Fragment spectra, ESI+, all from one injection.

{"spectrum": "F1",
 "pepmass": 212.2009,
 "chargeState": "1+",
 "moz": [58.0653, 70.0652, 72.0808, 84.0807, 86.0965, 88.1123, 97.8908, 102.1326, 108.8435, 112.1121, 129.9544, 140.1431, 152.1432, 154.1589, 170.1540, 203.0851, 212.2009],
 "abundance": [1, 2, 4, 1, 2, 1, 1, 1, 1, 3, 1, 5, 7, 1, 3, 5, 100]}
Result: Composition C13H26NO+; not identified further. Confidence 0.99. RT 16.6 min. Collision energy 21.
Fragment ions: 58.0653 C3H8N+ | 70.0652 C4H8N+ | 72.0808 C4H10N+ | 84.0807 C5H10N+ | 86.0965 C5H12N+ | 88.1123 C5H14N+ | 112.1121 C7H14N+ | 140.1431 C9H18N+ (loss of C4H8O) | 152.1432 C10H18N+ (loss of C3H8O) | 154.1589 C10H20N+ (loss of C3H6O) | 170.1540 C10H20NO+ (loss of C3H6) | 212.2009 C13H26NO+ (precursor)

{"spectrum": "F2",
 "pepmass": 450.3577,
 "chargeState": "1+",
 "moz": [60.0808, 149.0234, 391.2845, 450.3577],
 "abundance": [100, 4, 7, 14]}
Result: Composition C27H48NO4+; not identified further. Confidence 0.97. RT 16.6 min. Collision energy 21.
Fragment ions: 60.0808 C3H10N+ | 391.2845 C24H39O4+ (loss of C3H9N) | 450.3577 C27H48NO4+ (precursor)

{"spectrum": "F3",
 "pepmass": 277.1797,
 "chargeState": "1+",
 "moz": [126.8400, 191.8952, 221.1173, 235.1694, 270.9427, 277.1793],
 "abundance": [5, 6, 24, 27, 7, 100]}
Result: Composition C17H25O3+; not identified further. Confidence 0.96. RT 16.7 min. Collision energy 21.
Fragment ions: 221.1173 C13H17O3+ (loss of C4H8) | 235.1694 C15H23O2+ (loss of C2H2O) | 277.1793 C17H25O3+ (precursor)

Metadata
Organism: Homo sapiens; human cytomegalovirus
Mass spectrometer: Thermo Orbitrap Exploris 240
Preparation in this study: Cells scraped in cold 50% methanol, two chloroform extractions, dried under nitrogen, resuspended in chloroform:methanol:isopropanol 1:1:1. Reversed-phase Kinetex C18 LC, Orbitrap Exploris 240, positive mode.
Material: cultured primary fibroblast cells
Time: 72 hours post infection
Strain: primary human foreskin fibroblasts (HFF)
Method: positive mode, reversed phase C18
Treatment: HCMV infection with vehicle (water)
Dataset: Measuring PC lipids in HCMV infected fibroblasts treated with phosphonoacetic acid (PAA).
